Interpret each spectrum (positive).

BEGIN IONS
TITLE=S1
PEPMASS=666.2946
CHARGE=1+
95.085 17 C7H11+
337.273 35 C21H37O3+
407.126 14
412.156 24
424.128 24 C12H26NO15+
451.115 100
595.245 97 C25H41NO15+•
596.248 20
623.276 30 C27H45NO15+•
666.296 48 C29H48NO16+ (precursor)
END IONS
Precursor ion composition C29H48NO16+; no structure assigned. Elutes at 9.0 min.

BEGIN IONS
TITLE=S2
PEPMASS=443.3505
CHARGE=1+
57.070 16 C4H9+
69.070 72 C5H9+
83.086 23 C6H11+
85.065 31 C5H9O+
113.059 15 C6H9O2+
214.107 19
301.216 19 C20H29O2+
411.325 100 C28H43O2+ (CH4O lost)
412.328 18
425.340 87 C29H45O2+ (H2O lost)
END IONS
Composition C29H47O3+; not identified further. Confidence 1.00. Elutes at 9.9 min.

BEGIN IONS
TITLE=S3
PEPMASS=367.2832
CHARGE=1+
55.054 20 C4H7+
69.070 25 C5H9+
81.070 27 C6H9+
85.065 21 C5H9O+
95.085 100 C7H11+
109.101 26 C8H13+
121.101 19
135.117 25 C10H15+
141.091 44 C8H13O2+
191.179 34
END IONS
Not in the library, but it fragments like FA 18:2;O offset by +70.0419 = +C4H6O. (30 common, 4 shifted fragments) Ion C22H39O4+, neutral C22H38O4. The scaffold is a hypothesis. Elutes at 6.8 min.

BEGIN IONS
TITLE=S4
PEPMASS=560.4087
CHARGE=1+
69.070 72 C5H9+
81.070 32 C6H9+
83.085 30 C6H11+
95.085 33 C7H11+
109.101 22 C8H13+
125.132 24 C9H17+
168.102 100 C9H14NO2+
251.179 37 C19H23+
269.189 23 C19H25O+
375.303 32 C28H39+
END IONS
The ion is best explained as C37H54NO3+. Elutes at 9.3 min.

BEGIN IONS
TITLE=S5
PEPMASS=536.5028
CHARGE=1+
81.070 3
94.065 5 C6H8N+
95.085 4 C7H11+
250.252 8 C17H32N+
262.252 100 C18H32N+
263.256 11
280.263 12 C18H34NO+
500.482 4 C34H62NO+ (2 H2O lost)
518.492 14 C34H64NO2+ (H2O lost)
519.495 3
END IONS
Ion C34H66NO3+, likely [M+H]+ of C34H65NO3; structure open. Confidence 0.95. Elutes at 10.4 min.

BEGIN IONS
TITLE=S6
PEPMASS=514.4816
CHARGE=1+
57.070 5 C4H9+
69.070 4 C5H9+
70.065 8 C4H8N+
88.076 75 C4H10NO+
106.086 19 C4H12NO2+
311.294 30 C20H39O2+
372.346 100 C22H46NO3+
373.350 11
473.302 7
514.482 10 C31H64NO4+ (precursor)
END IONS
Best ion formula, uncertain: C31H64NO4+. This ion alone may not settle the call. Confidence 0.62. Elutes at 8.9 min.

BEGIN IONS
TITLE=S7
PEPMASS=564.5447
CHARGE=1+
69.070 3
72.081 3
98.060 6 C5H8NO+
154.122 3
182.154 84 C11H20NO+
183.157 5
253.227 2
366.372 7 C24H48NO+
391.299 3
564.545 100 C35H70N3O2+ (precursor)
END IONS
Best ion formula, uncertain: C35H70N3O2+. This ion alone may not settle the call. Confidence 0.66. Elutes at 9.1 min.

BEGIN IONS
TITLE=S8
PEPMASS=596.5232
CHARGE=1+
67.054 50 C5H7+
69.070 59 C5H9+
81.070 88 C6H9+
83.085 46 C6H11+
95.085 98 C7H11+
109.101 66 C8H13+
121.101 42
174.040 100 C6H8NO5+
261.221 46 C18H29O+
279.231 62 C18H31O2+
END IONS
Composition C36H70NO5+; not identified further. Confidence 1.00. Elutes at 10.4 min.

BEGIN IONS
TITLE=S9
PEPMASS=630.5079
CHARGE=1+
109.101 70 C8H13+
141.054 11 C7H9O3+
145.101 8 C11H13+
147.117 12 C11H15+
189.163 12 C14H21+
247.132 11 C15H19O3+
306.279 13 C20H36NO+
311.200 16 C21H27O2+
329.210 100 C21H29O3+
330.214 10
END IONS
Best ion formula, uncertain: C39H68NO5+. Confidence 0.81. Elutes at 10.5 min.

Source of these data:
Organism or sample type: Alternaria
Mass spectrometer: Q Exactive
Material: fungal culture extract
Method: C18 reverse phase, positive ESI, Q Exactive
Time: 3 weeks
Extract: ethyl acetate
Study: Chemical and Genetic Fungal Diversity
Accession: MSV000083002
